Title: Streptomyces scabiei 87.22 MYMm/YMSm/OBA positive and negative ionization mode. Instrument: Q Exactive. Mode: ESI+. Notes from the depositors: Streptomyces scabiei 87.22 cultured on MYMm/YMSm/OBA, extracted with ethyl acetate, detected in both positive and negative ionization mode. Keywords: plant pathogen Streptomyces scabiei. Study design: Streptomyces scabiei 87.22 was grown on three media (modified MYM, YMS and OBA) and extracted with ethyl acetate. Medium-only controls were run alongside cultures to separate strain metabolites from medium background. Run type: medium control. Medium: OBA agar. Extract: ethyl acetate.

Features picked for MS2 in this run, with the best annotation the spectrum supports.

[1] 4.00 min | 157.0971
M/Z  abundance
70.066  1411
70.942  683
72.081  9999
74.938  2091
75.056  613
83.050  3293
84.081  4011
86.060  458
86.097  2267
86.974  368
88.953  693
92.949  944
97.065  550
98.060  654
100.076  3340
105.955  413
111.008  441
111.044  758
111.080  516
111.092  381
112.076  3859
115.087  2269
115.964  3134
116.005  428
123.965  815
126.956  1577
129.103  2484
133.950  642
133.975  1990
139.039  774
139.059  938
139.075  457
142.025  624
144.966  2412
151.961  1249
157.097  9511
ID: Ion C7H13N2O2+, likely [M+H]+ of C7H12N2O2; structure open. Class: Carboxylic acids and derivatives. (p = 0.93).
Possible structures for C7H12N2O2 [M+H]+ (probability): 10% CC(C)C1NC(=O)CNC1=O; 3% 3-propylpiperazine-2,5-dione, CCCC1NC(=O)CNC1=O; 87% none of these
Peak assignments: 157.097 C7H13N2O2+ (precursor); 129.103 C6H13N2O+ (loss of CO); 115.087 C5H11N2O+ (loss of C2H2O); 112.076 C6H10NO+ (loss of CH3NO); 111.044 C6H7O2+ (loss of CH6N2); 100.076 C5H10NO+ (loss of C2H3NO); 98.060 C5H8NO+ (loss of C2H5NO); 97.065 C6H9O+ (loss of CH4N2O); 86.097 C5H12N+ (loss of C2HNO2); 86.060 C4H8NO+ (loss of C3H5NO); 84.081 C5H10N+ (loss of C2H3NO2); 83.050 C5H7O+ (loss of C2H6N2O); 75.056 C2H7N2O+ (loss of C5H6O); 72.081 C4H10N+ (loss of C3H3NO2); 70.066 C4H8N+ (loss of C3H5NO2)

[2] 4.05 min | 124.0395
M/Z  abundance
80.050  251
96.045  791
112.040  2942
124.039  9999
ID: The ion is C6H6NO2+. (p = 0.99).
Peak assignments: 124.039 C6H6NO2+ (precursor); 96.045 C5H6NO+ (loss of CO); 80.050 C5H6N+ (loss of CO2)

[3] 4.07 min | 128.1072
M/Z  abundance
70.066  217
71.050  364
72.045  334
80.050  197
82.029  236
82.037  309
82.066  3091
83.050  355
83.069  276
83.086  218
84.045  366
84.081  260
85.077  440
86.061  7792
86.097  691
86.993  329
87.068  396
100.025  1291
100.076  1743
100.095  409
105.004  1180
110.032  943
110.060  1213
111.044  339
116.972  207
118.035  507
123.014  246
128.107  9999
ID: The ion is C7H14NO+. (p = 0.95).
Peak assignments: 128.107 C7H14NO+ (precursor); 100.076 C5H10NO+ (loss of C2H4); 86.097 C5H12N+ (loss of C2H2O); 86.061 C4H8NO+ (loss of C3H6); 84.045 C4H6NO+ (loss of C3H8); 83.050 C5H7O+ (loss of C2H7N); 82.066 C5H8N+ (loss of C2H6O); 72.045 C3H6NO+ (loss of C4H8); 71.050 C4H7O+ (loss of C3H7N)

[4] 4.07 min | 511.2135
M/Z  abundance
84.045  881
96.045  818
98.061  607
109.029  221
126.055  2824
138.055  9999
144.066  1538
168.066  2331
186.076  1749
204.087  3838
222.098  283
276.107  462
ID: The ion is C20H35N2O13+. Class: Organooxygen compounds. (p = 1.00).
Peak assignments: 204.087 C8H14NO5+; 186.076 C8H12NO4+; 168.066 C8H10NO3+; 144.066 C6H10NO3+; 138.055 C7H8NO2+; 126.055 C6H8NO2+; 98.061 C5H8NO+; 96.045 C5H6NO+; 84.045 C4H6NO+

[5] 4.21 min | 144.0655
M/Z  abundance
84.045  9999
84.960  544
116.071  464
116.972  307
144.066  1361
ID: The ion is C6H10NO3+. Class: Carboxylic acids and derivatives. (p = 1.00).
Possible structures (probability): 19% Methyl L-pyroglutamate, COC(=O)C1CCC(O)=N1 as [M+H]+; 5% Glutamic acid gamma methyl ester, COC(=O)CCC(N)C(=O)O as [M+H-H2O]+; 4% methyl glutamate, COC(=O)C(N)CCC(=O)O as [M+H-H2O]+; 72% none of these
Peak assignments: 144.066 C6H10NO3+ (precursor); 116.071 C5H10NO2+ (loss of CO); 84.045 C4H6NO+ (loss of C2H4O2)

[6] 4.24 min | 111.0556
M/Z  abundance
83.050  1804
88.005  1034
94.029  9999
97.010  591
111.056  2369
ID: Ion C5H7N2O+, likely [M+H]+ of C5H6N2O; structure open. (p = 0.95).
Peak assignments: 111.056 C5H7N2O+ (precursor); 94.029 C5H4NO+ (loss of NH3)

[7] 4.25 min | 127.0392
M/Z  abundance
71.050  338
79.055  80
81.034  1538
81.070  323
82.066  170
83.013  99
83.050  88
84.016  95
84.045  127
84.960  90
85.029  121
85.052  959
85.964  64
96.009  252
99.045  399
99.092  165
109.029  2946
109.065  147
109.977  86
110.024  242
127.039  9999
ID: The ion is C6H7O3+. (p = 1.00).
Peak assignments: 127.039 C6H7O3+ (precursor); 109.029 C6H5O2+ (loss of H2O); 99.045 C5H7O2+ (loss of CO); 85.029 C4H5O2+ (loss of C2H2O); 81.034 C5H5O+ (loss of CH2O2); 71.050 C4H7O+ (loss of C2O2)

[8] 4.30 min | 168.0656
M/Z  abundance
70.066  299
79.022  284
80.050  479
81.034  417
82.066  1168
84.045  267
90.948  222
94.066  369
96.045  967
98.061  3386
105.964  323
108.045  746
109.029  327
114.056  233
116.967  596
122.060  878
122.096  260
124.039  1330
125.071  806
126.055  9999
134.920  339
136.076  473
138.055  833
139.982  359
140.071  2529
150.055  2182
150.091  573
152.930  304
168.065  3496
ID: The ion is C8H10NO3+. (p = 1.00).
Peak assignments: 168.065 C8H10NO3+ (precursor); 150.055 C8H8NO2+ (loss of H2O); 140.071 C7H10NO2+ (loss of CO); 138.055 C7H8NO2+ (loss of CH2O); 126.055 C6H8NO2+ (loss of C2H2O); 124.039 C6H6NO2+ (loss of C2H4O); 122.060 C7H8NO+ (loss of CH2O2); 108.045 C6H6NO+ (loss of C2H4O2); 98.061 C5H8NO+ (loss of C3H2O2); 96.045 C5H6NO+ (loss of C3H4O2); 82.066 C5H8N+ (loss of C3H2O3); 81.034 C5H5O+ (loss of C3H5NO2); 80.050 C5H6N+ (loss of C3H4O3)

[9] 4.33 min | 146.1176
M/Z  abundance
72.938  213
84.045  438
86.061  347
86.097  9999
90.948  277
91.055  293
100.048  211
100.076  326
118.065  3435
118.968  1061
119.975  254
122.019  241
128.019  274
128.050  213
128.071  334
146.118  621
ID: The ion is C7H16NO2+. Class: Carboxylic acids and derivatives. (p = 1.00).
Peak assignments: 146.118 C7H16NO2+ (precursor); 86.097 C5H12N+ (loss of C2H4O2); 84.045 C4H6NO+ (loss of C3H10O)

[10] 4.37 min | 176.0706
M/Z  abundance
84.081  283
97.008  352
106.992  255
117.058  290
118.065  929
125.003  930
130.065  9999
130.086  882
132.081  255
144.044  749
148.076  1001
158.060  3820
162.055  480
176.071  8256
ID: Ion C10H10NO2+, likely [M+H]+ of C10H9NO2; structure open. (p = 0.92).
Peak assignments: 176.071 C10H10NO2+ (precursor); 162.055 C9H8NO2+ (loss of CH2); 158.060 C10H8NO+ (loss of H2O); 148.076 C9H10NO+ (loss of CO); 144.044 C9H6NO+ (loss of CH4O); 130.065 C9H8N+ (loss of CH2O2); 118.065 C8H8N+ (loss of C2H2O2)

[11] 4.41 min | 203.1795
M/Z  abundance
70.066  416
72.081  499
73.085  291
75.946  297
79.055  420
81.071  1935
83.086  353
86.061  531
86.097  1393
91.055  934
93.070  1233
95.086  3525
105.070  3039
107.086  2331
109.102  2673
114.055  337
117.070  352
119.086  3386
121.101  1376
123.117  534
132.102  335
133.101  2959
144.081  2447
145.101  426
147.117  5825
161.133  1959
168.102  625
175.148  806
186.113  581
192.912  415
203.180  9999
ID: The ion is best explained as C15H23+.
Peak assignments: 203.180 C15H23+ (precursor); 175.148 C13H19+ (loss of C2H4); 161.133 C12H17+ (loss of C3H6); 147.117 C11H15+ (loss of C4H8); 145.101 C11H13+ (loss of C4H10); 133.101 C10H13+ (loss of C5H10); 123.117 C9H15+ (loss of C6H8); 121.101 C9H13+ (loss of C6H10); 119.086 C9H11+ (loss of C6H12); 117.070 C9H9+ (loss of C6H14); 109.102 C8H13+ (loss of C7H10); 107.086 C8H11+ (loss of C7H12); 105.070 C8H9+ (loss of C7H14); 95.086 C7H11+; 93.070 C7H9+; 91.055 C7H7+; 83.086 C6H11+; 81.071 C6H9+; 79.055 C6H7+

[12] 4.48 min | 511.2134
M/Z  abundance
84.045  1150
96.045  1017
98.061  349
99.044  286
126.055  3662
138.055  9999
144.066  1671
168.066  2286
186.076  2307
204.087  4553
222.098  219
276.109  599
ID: The ion is C20H35N2O13+. Class: Organooxygen compounds. (p = 1.00).
Peak assignments: 276.109 C11H18NO7+; 204.087 C8H14NO5+; 186.076 C8H12NO4+; 168.066 C8H10NO3+; 144.066 C6H10NO3+; 138.055 C7H8NO2+; 126.055 C6H8NO2+; 96.045 C5H6NO+; 84.045 C4H6NO+

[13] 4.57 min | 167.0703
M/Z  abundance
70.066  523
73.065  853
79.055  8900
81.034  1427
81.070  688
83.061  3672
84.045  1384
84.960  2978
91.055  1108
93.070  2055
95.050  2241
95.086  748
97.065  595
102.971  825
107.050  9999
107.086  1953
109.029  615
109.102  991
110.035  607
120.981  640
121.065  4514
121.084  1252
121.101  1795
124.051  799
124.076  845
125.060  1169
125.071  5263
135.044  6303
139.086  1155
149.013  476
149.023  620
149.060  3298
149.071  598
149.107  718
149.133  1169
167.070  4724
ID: The ion is C9H11O3+. (p = 1.00).
Peak assignments: 167.070 C9H11O3+ (precursor); 149.060 C9H9O2+ (loss of H2O); 135.044 C8H7O2+ (loss of CH4O); 125.060 C7H9O2+ (loss of C2H2O); 121.065 C8H9O+ (loss of CH2O2); 109.029 C6H5O2+ (loss of C3H6O); 107.050 C7H7O+ (loss of C2H4O2); 97.065 C6H9O+ (loss of C3H2O2); 95.086 C7H11+ (loss of C2O3); 95.050 C6H7O+ (loss of C3H4O2); 93.070 C7H9+ (loss of C2H2O3); 91.055 C7H7+ (loss of C2H4O3); 81.070 C6H9+ (loss of C3H2O3); 81.034 C5H5O+ (loss of C4H6O2); 79.055 C6H7+ (loss of C3H4O3)

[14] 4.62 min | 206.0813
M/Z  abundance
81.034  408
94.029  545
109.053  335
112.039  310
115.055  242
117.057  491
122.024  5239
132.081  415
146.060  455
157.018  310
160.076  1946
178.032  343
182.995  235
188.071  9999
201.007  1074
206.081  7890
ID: Ion C11H12NO3+, likely [M+H]+ of C11H11NO3; structure open. (p = 0.91).
Possible structures for C11H11NO3 [M+H]+ (probability): 14% C#CCCC(=O)Nc1c(O)cccc1O (in silico); 5% 3-[(4-hydroxyanilino)methylidene]oxolan-2-one, O=C1OCCC1=CNc1ccc(O)cc1; 81% none of these
Peak assignments: 206.081 C11H12NO3+ (precursor); 188.071 C11H10NO2+ (loss of H2O); 160.076 C10H10NO+ (loss of CH2O2); 146.060 C9H8NO+ (loss of C2H4O2); 132.081 C9H10N+ (loss of C2H2O3); 122.024 C6H4NO2+ (loss of C5H8O); 94.029 C5H4NO+; 81.034 C5H5O+

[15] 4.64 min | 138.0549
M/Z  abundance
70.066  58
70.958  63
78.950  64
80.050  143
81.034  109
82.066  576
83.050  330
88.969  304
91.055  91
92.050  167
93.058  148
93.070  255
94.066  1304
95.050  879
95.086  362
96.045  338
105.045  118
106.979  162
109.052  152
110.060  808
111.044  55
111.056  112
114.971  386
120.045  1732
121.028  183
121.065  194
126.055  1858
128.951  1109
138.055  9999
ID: The ion is C7H8NO2+. (p = 1.00).
Peak assignments: 138.055 C7H8NO2+ (precursor); 121.028 C7H5O2+ (loss of NH3); 120.045 C7H6NO+ (loss of H2O); 110.060 C6H8NO+ (loss of CO); 96.045 C5H6NO+ (loss of C2H2O); 95.050 C6H7O+ (loss of HNCO); 94.066 C6H8N+ (loss of CO2); 92.050 C6H6N+ (loss of CH2O2); 83.050 C5H7O+ (loss of C2HNO); 82.066 C5H8N+ (loss of C2O2); 81.034 C5H5O+ (loss of C2H3NO); 80.050 C5H6N+ (loss of C2H2O2)

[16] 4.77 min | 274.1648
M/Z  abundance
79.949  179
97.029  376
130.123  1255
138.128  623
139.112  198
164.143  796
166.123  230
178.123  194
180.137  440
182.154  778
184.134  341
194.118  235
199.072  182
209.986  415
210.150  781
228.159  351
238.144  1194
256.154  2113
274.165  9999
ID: The ion is C13H24NO5+. (p = 0.99).
Peak assignments: 274.165 C13H24NO5+ (precursor); 256.154 C13H22NO4+ (loss of H2O); 238.144 C13H20NO3+ (loss of 2 H2O); 228.159 C12H22NO3+ (loss of CH2O2); 210.150 C12H20NO2+ (loss of CH2O2 + H2O); 194.118 C11H16NO2+ (loss of C2H8O3); 184.134 C10H18NO2+ (loss of C3H6O3); 182.154 C11H20NO+ (loss of C2H4O4); 178.123 C11H16NO+ (loss of C2H8O4); 166.123 C10H16NO+; 164.143 C11H18N+; 139.112 C9H15O+; 138.128 C9H16N+; 130.123 C7H16NO+; 97.029 C5H5O2+

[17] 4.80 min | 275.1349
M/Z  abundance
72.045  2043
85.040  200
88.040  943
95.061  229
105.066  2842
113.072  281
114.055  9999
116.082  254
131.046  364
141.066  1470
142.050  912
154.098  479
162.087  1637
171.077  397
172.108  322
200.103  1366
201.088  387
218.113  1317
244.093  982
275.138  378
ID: Ion C10H19N4O5+, likely [M+H]+ of C10H18N4O5; structure open. (p = 0.99).
Peak assignments: 275.138 C10H19N4O5+ (precursor); 244.093 C9H14N3O5+ (loss of CH5N); 218.113 C8H16N3O4+ (loss of C2H3NO); 200.103 C8H14N3O3+ (loss of C2H5NO2); 162.087 C5H12N3O3+; 154.098 C7H12N3O+; 142.050 C6H8NO3+; 141.066 C6H9N2O2+; 114.055 C5H8NO2+; 105.066 C3H9N2O2+; 88.040 C3H6NO2+; 72.045 C3H6NO+

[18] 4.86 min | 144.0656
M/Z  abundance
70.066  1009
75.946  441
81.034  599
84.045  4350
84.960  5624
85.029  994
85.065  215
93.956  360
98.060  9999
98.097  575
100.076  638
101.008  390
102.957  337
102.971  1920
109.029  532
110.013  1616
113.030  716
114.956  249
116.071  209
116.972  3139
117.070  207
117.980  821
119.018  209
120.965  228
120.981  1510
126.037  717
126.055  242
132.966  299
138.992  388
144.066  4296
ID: The ion is C6H10NO3+. (p = 0.94).
Peak assignments: 144.066 C6H10NO3+ (precursor); 109.029 C6H5O2+ (loss of H2O + NH3); 100.076 C5H10NO+ (loss of CO2); 98.060 C5H8NO+ (loss of CH2O2); 85.029 C4H5O2+ (loss of C2H5NO); 84.045 C4H6NO+ (loss of C2H4O2); 81.034 C5H5O+ (loss of CH5NO2); 70.066 C4H8N+ (loss of C2H2O3)
